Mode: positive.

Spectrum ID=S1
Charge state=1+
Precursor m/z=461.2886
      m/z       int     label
  67.0541         7   C5H7+
  85.0645        32  C5H9O+
  95.0488         8  C6H7O+
  95.0853         9  C7H11+
 107.0852         7  C8H11+
 113.0594        20 C6H9O2+
 121.0644         9  C8H9O+
 123.0801        21 C8H11O+
 161.0956         8 C11H13O+
 173.0954         8 C12H13O+
 227.1424         8 C16H19O+
 265.1578        18
 283.1685        16 C19H23O2+
 295.2044        12 C21H27O+
 311.1995        17 C21H27O2+
 313.2154        13 C21H29O2+
 335.1988         7
 337.2150        18
 349.2150         9 C24H29O2+
 357.2048         7 C22H29O4+
 367.2252         6 C24H31O3+ (C3H10O3 lost)
 389.2462        18 C27H33O2+ (H8O4 lost)
 407.2565        62 C27H35O3+ (3 H2O lost)
 408.2599        10
 425.2671       100 C27H37O4+ (2 H2O lost)
 426.2706        16
 443.2772        33 C27H39O5+ (H2O lost)
 461.2881        86 C27H41O6+ (precursor)
//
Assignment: Ion formula C27H41O6+; adduct and structure open. Class: Steroids and steroid derivatives. Retention 4.5 min.

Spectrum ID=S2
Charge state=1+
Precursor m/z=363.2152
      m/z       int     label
  81.0697        34   C6H9+
  95.0489        35  C6H7O+
  95.0853        37  C7H11+
 107.0852        29  C8H11+
 109.1009        18  C8H13+
 119.0852        13  C9H11+
 123.0436        94 C7H7O2+
 125.0958        18 C8H13O+
 141.0542        36 C7H9O3+
 145.1007        13 C11H13+
 149.1320        13 C11H17+
 187.1477        18 C14H19+
 201.0904        31 C13H13O2+
 203.1061        16 C13H15O2+
 205.1582        42 C14H21O+
 211.1112        22
 219.1009        23 C13H15O3+
 221.1163        23 C13H17O3+
 223.1685        72 C14H23O2+
 229.1218        16 C15H17O2+
 247.1320        18 C15H19O3+
 281.1890        21 C20H25O+ (CH6O4 lost)
 299.1997        25 C20H27O2+ (CH2O2 + H2O lost)
 309.1839        46 C21H25O2+ (3 H2O lost)
 317.2099        16 C20H29O3+ (CH2O2 lost)
 327.1942        74 C21H27O3+ (2 H2O lost)
 345.2046        94 C21H29O4+ (H2O lost)
 363.2152       100 C21H31O5+ (precursor)
//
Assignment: Ion formula C21H31O5+; adduct and structure open. Class: Prenol lipids. Retention 4.8 min.

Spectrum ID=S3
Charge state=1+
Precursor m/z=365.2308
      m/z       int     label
  81.0697        23   C6H9+
  95.0488        37  C6H7O+
  95.0852        23  C7H11+
 105.0696        20   C8H9+
 107.0852        25  C8H11+
 109.1009        64  C8H13+
 119.0852        32  C9H11+
 121.1009        29
 123.0437        72 C7H7O2+
 133.1008        24 C10H13+
 141.0542        45 C7H9O3+
 145.1008        24 C11H13+
 147.1164        40 C11H15+
 149.1322        12 C11H17+
 159.1164        13 C12H15+
 187.1477        28 C14H19+
 189.1633        52 C14H21+
 201.1631        11 C15H21+
 203.1060        20 C13H15O2+
 205.1588        11 C14H21O+
 221.1164        27 C13H17O3+
 243.1373        11
 293.1889        21 C21H25O+ (H8O4 lost)
 311.1997        48 C21H27O2+ (3 H2O lost)
 329.2100       100 C21H29O3+ (2 H2O lost)
 346.2060        10
 347.2203        59 C21H31O4+ (H2O lost)
 365.2313        28 C21H33O5+ (precursor)
//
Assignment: Ion formula C21H33O5+; adduct and structure open. Retention 4.7 min.

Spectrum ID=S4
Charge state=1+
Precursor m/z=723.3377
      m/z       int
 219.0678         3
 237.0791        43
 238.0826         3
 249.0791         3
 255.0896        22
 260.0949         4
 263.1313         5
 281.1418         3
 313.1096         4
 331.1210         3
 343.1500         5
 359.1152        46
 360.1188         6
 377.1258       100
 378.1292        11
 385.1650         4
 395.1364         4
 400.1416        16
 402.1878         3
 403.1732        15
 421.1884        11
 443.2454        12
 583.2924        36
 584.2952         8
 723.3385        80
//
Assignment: No annotation. Retention 4.5 min.

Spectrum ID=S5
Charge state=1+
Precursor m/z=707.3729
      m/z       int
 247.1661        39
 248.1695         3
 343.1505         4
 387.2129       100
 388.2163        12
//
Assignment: Unassigned. Retention 4.5 min.

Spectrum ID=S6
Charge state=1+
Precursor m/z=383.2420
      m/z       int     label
  81.0697        20   C6H9+
  95.0489        18  C6H7O+
  95.0853        23  C7H11+
  97.0646        14  C6H9O+
 100.1119        16
 107.0851        17  C8H11+
 109.1008        27  C8H13+
 119.0854        17  C9H11+
 121.1010        29
 123.0437        79 C7H7O2+
 133.1006        16 C10H13+
 135.1163        13 C10H15+
 141.0544        16 C7H9O3+
 145.1009        17 C11H13+
 147.1167        20 C11H15+
 149.1323        16 C11H17+
 159.1164        15 C12H15+
 187.1476        17 C14H19+
 189.1633        21 C14H21+
 201.1635        14 C15H21+
 205.1594        16
 243.1356        21
 311.2000        26 C21H27O2+ (H8O4 lost)
 329.2102        46 C21H29O3+ (3 H2O lost)
 346.2043        13
 347.2207       100 C21H31O4+ (2 H2O lost)
 348.2230        17
 365.2307        79 C21H33O5+ (H2O lost)
//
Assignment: Ion formula C21H35O6+; adduct and structure open. Class: Prenol lipids. Retention 4.6 min.

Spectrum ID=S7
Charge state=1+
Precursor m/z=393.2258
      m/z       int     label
  81.0696        33   C6H9+
  95.0489        40  C6H7O+
  95.0853        32  C7H11+
 107.0852        36  C8H11+
 109.1008        46  C8H13+
 119.0851        44  C9H11+
 121.1009        29
 123.0437        86 C7H7O2+
 133.1009        28 C10H13+
 139.0386        39 C7H7O3+
 145.1008        37 C11H13+
 147.1164        37 C11H15+
 149.0229        35 C8H5O3+
 153.0542        96 C8H9O3+
 159.1162        27 C12H15+
 175.1477        31 C13H19+
 203.1421        27 C14H19O+
 221.1527        31 C14H21O2+
 271.1320        45
 279.1737        28 C20H23O+
 297.1836        33 C20H25O2+ (C2H8O4 lost)
 307.1668        27
 325.1786        52 C21H25O3+ (CH8O3 lost)
 339.1944        45 C22H27O3+ (3 H2O lost)
 343.1888        45 C21H27O4+ (CH6O2 lost)
 357.2050        78 C22H29O4+ (2 H2O lost)
 375.2158       100 C22H31O5+ (H2O lost)
 393.2246        71 C22H33O6+ (precursor)
//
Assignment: Ion formula C22H33O6+; adduct and structure open. Retention 4.8 min.

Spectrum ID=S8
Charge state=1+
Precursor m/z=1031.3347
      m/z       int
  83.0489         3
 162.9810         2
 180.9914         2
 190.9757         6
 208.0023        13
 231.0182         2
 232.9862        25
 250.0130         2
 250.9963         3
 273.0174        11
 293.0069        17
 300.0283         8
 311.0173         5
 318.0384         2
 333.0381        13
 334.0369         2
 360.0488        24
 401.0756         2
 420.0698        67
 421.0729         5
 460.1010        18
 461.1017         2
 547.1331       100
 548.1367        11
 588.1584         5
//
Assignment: No confident match or formula. Retention 4.8 min.

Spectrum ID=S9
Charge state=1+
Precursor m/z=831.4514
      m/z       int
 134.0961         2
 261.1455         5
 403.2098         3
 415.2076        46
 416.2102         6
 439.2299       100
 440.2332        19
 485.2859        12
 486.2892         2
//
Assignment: No confident match or formula. Retention 4.7 min.

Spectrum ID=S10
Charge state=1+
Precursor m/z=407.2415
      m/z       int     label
  81.0697        18   C6H9+
  95.0488        20  C6H7O+
  95.0853        16  C7H11+
 105.0696        14   C8H9+
 107.0853        19  C8H11+
 109.1009        72  C8H13+
 119.0852        30  C9H11+
 121.1009        21
 123.0437        32 C7H7O2+
 133.1009        26 C10H13+
 141.0542        26 C7H9O3+
 145.1009        21 C11H13+
 147.1164        30 C11H15+
 163.0724        19
 177.0879        53
 187.1477        23 C14H19+
 189.1633        51 C14H21+
 207.0985        55
 221.1163        19 C13H17O3+
 231.1372        15 C15H19O2+
 247.1314        16 C15H19O3+
 283.1498        18
 293.1887        16 C21H25O+
 311.1994        35 C21H27O2+ (C2H8O4 lost)
 329.2101       100 C21H29O3+ (C2H6O3 lost)
 330.2134        14
 347.2203        18 C21H31O4+ (C2H4O2 lost)
 389.2346        15
//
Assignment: C23H35O6+; most likely C23H34O6 as [M+H]+. No structure assigned. Retention 4.5 min.

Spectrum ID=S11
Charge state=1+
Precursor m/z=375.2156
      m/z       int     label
  71.0490        13  C4H7O+
  85.0282        79 C4H5O2+
  95.0853        15  C7H11+
 107.0852        14  C8H11+
 109.1009        22  C8H13+
 117.0543        14 C5H9O3+
 119.0852        17  C9H11+
 121.1008        14
 145.1008        48 C11H13+
 147.1164        16 C11H15+
 151.0385        23 C8H7O3+
 157.1008        13 C12H13+
 159.0799        26 C11H11O+
 161.0955        17 C11H13O+
 173.1320        19 C13H17+
 187.1476        53 C14H19+
 201.0906        14 C13H13O2+
 201.1268        13 C14H17O+
 229.1579        12 C16H21O+
 259.1321        13 C16H19O3+
 271.1321       100 C17H19O3+
 287.1630        12 C18H23O3+ (C4H8O2 lost)
 289.1422        33 C17H21O4+ (C5H10O lost)
 325.1789        13 C21H25O3+ (CH6O2 lost)
 339.1941        62 C22H27O3+ (2 H2O lost)
 357.2050        86 C22H29O4+ (H2O lost)
 358.2082        13
 375.2150        90 C22H31O5+ (precursor)
//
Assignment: Ion formula C22H31O5+; adduct and structure open. Retention 4.7 min.

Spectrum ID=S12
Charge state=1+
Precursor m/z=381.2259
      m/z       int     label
  81.0697        36   C6H9+
  95.0489        34  C6H7O+
  95.0853        37  C7H11+
 107.0853        33  C8H11+
 109.1009        19  C8H13+
 119.0853        18  C9H11+
 123.0437        98 C7H7O2+
 125.0958        15 C8H13O+
 141.0542        34 C7H9O3+
 187.1476        19 C14H19+
 201.0905        32 C13H13O2+
 203.1061        17 C13H15O2+
 203.1425        17 C14H19O+
 205.1583        42 C14H21O+
 211.1112        21
 219.1008        20 C13H15O3+
 221.1160        23 C13H17O3+
 223.1686        71 C14H23O2+
 229.1218        17
 247.1316        19 C15H19O3+
 281.1889        22 C20H25O+
 299.1996        23 C20H27O2+ (CH6O4 lost)
 309.1839        46 C21H25O2+ (H8O4 lost)
 317.2098        17 C20H29O3+ (CH2O2 + H2O lost)
 327.1943        64 C21H27O3+ (3 H2O lost)
 345.2046        84 C21H29O4+ (2 H2O lost)
 346.2079        16
 363.2152       100 C21H31O5+ (H2O lost)
//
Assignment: Ion formula C21H33O6+; adduct and structure open. Retention 4.7 min.

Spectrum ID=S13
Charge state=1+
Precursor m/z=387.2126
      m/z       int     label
 163.0362         3
 247.1661        74 C14H24NaO2+
 248.1695         7
 387.2128       100 C21H32NaO5+ (precursor)
//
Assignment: C21H32NaO5+; most likely C21H32O5 as [M+Na]+. No structure assigned. Retention 4.5 min.
Possible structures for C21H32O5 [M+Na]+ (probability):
  Talarolutin B, CC1CC(=O)C2=C(O1)OC1(C)CCC3C(C)(C)C(O)CC(O)C3(C)C1C2, p=0.22
  Tricycloalternarene 6a, CC(CCC(O)C(C)(C)O)C1=CCC2(C)OC3=C(CC12)C(=O)CCC3O, p=0.11
  Tricycloalternarene E, CC(CO)CCCC(C)C1=CCC2(C)OC3=C(CC12O)C(=O)C(O)CC3, p=0.11
  Tricycloalternarene 6b, CC(CCC(O)C(C)(C)O)C1=CCC2(C)OC3=C(CC12)C(=O)C(O)CC3, p=0.08
  not listed, p=0.48

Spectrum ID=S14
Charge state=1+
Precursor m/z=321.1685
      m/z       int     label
  95.0489        20  C6H7O+
  99.0439         5 C5H7O2+
 119.0852         8  C9H11+
 121.1008        28
 123.0437        44 C7H7O2+
 133.1008         5 C10H13+
 141.0543        22 C7H9O3+
 145.1008        25 C11H13+
 161.0956        23 C11H13O+
 163.1113        81 C11H15O+
 175.1112        16 C12H15O+
 179.1061        11 C11H15O2+
 181.1218        46 C11H17O2+
 193.1219         6 C12H17O2+
 221.1325        10 C17H17+
 223.1113         5 C16H15O+ (C2H10O4 lost)
 225.1265        16 C16H17O+ (C2H8O4 lost)
 239.1424        21 C17H19O+ (CH6O4 lost)
 243.1373        16 C16H19O2+ (C2H6O3 lost)
 249.1264        13 C18H17O+ (H8O4 lost)
 257.1529        31 C17H21O2+ (CH2O2 + H2O lost)
 267.1372        47 C18H19O2+ (3 H2O lost)
 275.1631         5 C17H23O3+ (CH2O2 lost)
 285.1476        68 C18H21O3+ (2 H2O lost)
 286.1511         5
 303.1581        73 C18H23O4+ (H2O lost)
 304.1610         5
 321.1686       100 C18H25O5+ (precursor)
//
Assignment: Ion formula C18H25O5+; adduct and structure open. Retention 4.6 min.

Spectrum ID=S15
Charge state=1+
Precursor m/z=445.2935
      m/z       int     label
 109.0645         3
 121.0645         4
 123.0800         4
 133.1009         3
 145.1007         3
 147.1162         3
 159.1163         3
 161.0955         2
 161.1320         3
 179.1060         3
 201.1631         3
 203.1424         3
 211.1477         3
 219.1736         5 C15H23O+
 229.1579         3
 267.1734         3
 295.2047         5 C21H27O+
 313.2151        21 C21H29O2+
 314.2181         3
 341.2099         8 C22H29O3+
 351.2306         3
 373.2515         2
 391.2617        14 C27H35O2+ (3 H2O lost)
 409.2722       100 C27H37O3+ (2 H2O lost)
 410.2757        19
 427.2826        25 C27H39O4+ (H2O lost)
 428.2863         4
 445.2932        41 C27H41O5+ (precursor)
//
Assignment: Ion formula C27H41O5+; adduct and structure open. Retention 4.7 min.

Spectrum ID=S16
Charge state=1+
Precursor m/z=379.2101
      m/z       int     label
  81.0697        14   C6H9+
  95.0489        39  C6H7O+
  95.0853        19  C7H11+
 107.0853        13  C8H11+
 119.0852        16  C9H11+
 121.1009        20
 123.0437       100 C7H7O2+
 133.1008        12 C10H13+
 141.0542        27 C7H9O3+
 145.1007        27 C11H13+
 147.1164        26 C11H15+
 175.1113        14 C12H15O+
 175.1474        16 C13H19+
 201.0905        27 C13H13O2+
 201.1267        18 C14H17O+
 203.1425        50 C14H19O+
 215.1424        16 C15H19O+
 219.1007        11 C13H15O3+
 221.1161        19 C13H17O3+
 221.1520        20
 279.1736        25 C20H23O+
 297.1839        46 C20H25O2+ (CH6O4 lost)
 307.1682        24 C21H23O2+ (H8O4 lost)
 315.1944        21 C20H27O3+ (CH2O2 + H2O lost)
 325.1788        60 C21H25O3+ (3 H2O lost)
 343.1890        81 C21H27O4+ (2 H2O lost)
 344.1923        12
 361.1987        28
//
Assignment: Ion formula C21H31O6+; adduct and structure open. Retention 4.6 min.

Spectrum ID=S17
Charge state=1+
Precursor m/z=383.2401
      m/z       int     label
  67.0542        32   C5H7+
  69.0698        54   C5H9+
  81.0697        75   C6H9+
  93.0697        44   C7H9+
  95.0488        52  C6H7O+
  95.0853        66  C7H11+
  99.0801        27 C6H11O+
 105.0696        28   C8H9+
 107.0852        62  C8H11+
 109.1009       100  C8H13+
 119.0853        50  C9H11+
 121.1010        49
 123.0437        74 C7H7O2+
 133.1007        42 C10H13+
 141.0542        96 C7H9O3+
 145.1009        34 C11H13+
 147.1164        41 C11H15+
 149.1321        63 C11H17+
 157.1007        26 C12H13+
 169.0489        88 C8H9O4+
 175.0749        50 C11H11O2+
 187.1474        34 C14H19+
 211.0953        34 C11H15O4+
 243.1349        80
 311.1994        34 C21H27O2+ (H8O4 lost)
 329.2101        92 C21H29O3+ (3 H2O lost)
 347.2201        78 C21H31O4+ (2 H2O lost)
 365.2328        64
//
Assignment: C21H35O6+; most likely C21H34O6 as [M+H]+. No structure assigned. Retention 4.4 min.

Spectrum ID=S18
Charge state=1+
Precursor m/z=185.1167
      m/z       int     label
  57.0336         2
  57.0700         4   C4H9+
  67.0541        26   C5H7+
  79.0540        14   C6H7+
  81.0696       100   C6H9+
  82.0730         4
  85.0281         2
  93.0696        19 C7H9+ (C3H8O3 lost)
  95.0852         7 C7H11+ (C3H6O3 lost)
  97.0645         4 C6H9O+ (C4H8O2 lost)
 102.0547         4
 102.0911         4
 107.0852         3
 111.0437         4
 121.1008        97
 122.1041         6
 123.0801         3
 123.1164        33 C9H15+ (CH2O3 lost)
 125.0593        17 C7H9O2+ (C3H8O lost)
 131.0852         5 C10H11+ (3 H2O lost)
 139.0750         8 C8H11O2+ (C2H6O lost)
 139.1113         8 C9H15O+ (CH2O2 lost)
 142.0579         4
 149.0956        21 C10H13O+ (2 H2O lost)
 167.0700         5
 167.1061        60 C10H15O2+ (H2O lost)
 168.1096         4
 185.1166        79 C10H17O3+ (precursor)
//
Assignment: C10H17O3+; most likely C10H16O3 as [M+H]+. No structure assigned. Retention 4.7 min.

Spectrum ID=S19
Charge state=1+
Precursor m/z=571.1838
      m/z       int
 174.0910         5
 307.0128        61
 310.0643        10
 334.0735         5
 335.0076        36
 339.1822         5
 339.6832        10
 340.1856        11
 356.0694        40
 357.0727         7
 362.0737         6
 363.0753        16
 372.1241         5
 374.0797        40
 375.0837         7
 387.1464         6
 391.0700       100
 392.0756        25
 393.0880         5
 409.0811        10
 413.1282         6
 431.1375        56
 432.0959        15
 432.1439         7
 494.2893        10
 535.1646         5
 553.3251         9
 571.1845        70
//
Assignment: Unassigned. Retention 4.6 min.

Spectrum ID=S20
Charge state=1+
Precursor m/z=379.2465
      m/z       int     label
  81.0697        16   C6H9+
  95.0488        55  C6H7O+
  95.0853        19  C7H11+
 105.0696        14   C8H9+
 107.0852        14  C8H11+
 109.1009        37  C8H13+
 119.0852        30  C9H11+
 121.1008        56
 123.0437       100 C7H7O2+
 125.0593        16 C7H9O2+
 133.1008        20 C10H13+
 145.1007        27 C11H13+
 147.1164        30 C11H15+
 155.0698        46 C8H11O3+
 187.1476        34 C14H19+
 189.1632        80 C14H21+
 203.1062        15 C13H15O2+
 203.1424        22 C14H19O+
 225.1268        18
 235.1319        20 C14H19O3+
 243.1373        13
 293.1892        16 C21H25O+ (CH10O4 lost)
 297.1837        14 C20H25O2+ (C2H10O3 lost)
 311.1993        28 C21H27O2+ (CH8O3 lost)
 325.1785        18
 343.1883        22
 343.2259        73 C22H31O3+ (2 H2O lost)
 361.2367        55 C22H33O4+ (H2O lost)
//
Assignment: Ion formula C22H35O5+; adduct and structure open. Class: Prenol lipids. Retention 4.6 min.

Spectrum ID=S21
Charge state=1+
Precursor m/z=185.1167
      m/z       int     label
  57.0700         5   C4H9+
  67.0542        26   C5H7+
  79.0540        15   C6H7+
  81.0697       100   C6H9+
  82.0730         4
  85.0282         2
  93.0696        19 C7H9+ (C3H8O3 lost)
  95.0852         7 C7H11+ (C3H6O3 lost)
  97.0645         4
 102.0548         4
 102.0911         4
 107.0852         3
 111.0438         4 C6H7O2+ (C4H10O lost)
 121.1008        95
 122.1041         6
 123.0802         3
 123.1164        31 C9H15+ (CH2O3 lost)
 124.1199         2
 125.0593        17 C7H9O2+ (C3H8O lost)
 131.0851         5 C10H11+ (3 H2O lost)
 139.0750         7 C8H11O2+ (C2H6O lost)
 139.1114         7 C9H15O+ (CH2O2 lost)
 140.0788         2
 149.0957        20 C10H13O+ (2 H2O lost)
 167.0700         4
 167.1061        61 C10H15O2+ (H2O lost)
 168.1097         4
 185.1166        79 C10H17O3+ (precursor)
//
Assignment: C10H17O3+; most likely C10H16O3 as [M+H]+. No structure assigned. Retention 4.6 min.

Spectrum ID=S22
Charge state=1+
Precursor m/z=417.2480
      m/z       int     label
  58.0652        27  C3H8N+
  86.0961         2
 115.0863        19 C5H11N2O+
 134.0960       100 C9H12N+
 135.0994         3
 143.0811        55 C6H11N2O2+
 162.0909         4
 171.1485         4
 180.1014         3
 191.1173         3
 199.1434         3
 210.1594         4 C11H20N3O+
 219.1121        13 C12H15N2O2+
 223.1308         3
 238.1543        18 C12H20N3O2+
 247.1798         3
 256.1646         5 C12H22N3O3+
 304.1645        24 C16H22N3O3+
 314.1850         4
 329.1851         5 C19H25N2O3+ (C3H8N2O lost)
 417.2480        10 C22H33N4O4+ (precursor)
//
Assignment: C22H33N4O4+; most likely C22H32N4O4 as [M+H]+. No structure assigned. Retention 4.6 min.
Possible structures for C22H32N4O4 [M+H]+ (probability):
  CC(C)CC1N=C(O)C(C)N(C)C(=O)CN=C(O)C(Cc2ccccc2)N(C)C1=O, p=0.14
  CC(C)CC1NC(=O)C(Cc2ccccc2)N(C)C(=O)CNC(=O)C(C)N(C)C1=O (in silico), p=0.03
  not listed, p=0.83

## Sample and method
Organism: Alternaria
Acquired on: Q Exactive
Method: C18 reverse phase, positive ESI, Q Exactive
Material: fungal culture extract
Extract: ethyl acetate
Time: 3 weeks
Project: Chemical and Genetic Fungal Diversity
Keywords: LCMS, ALTERNARIA
Repository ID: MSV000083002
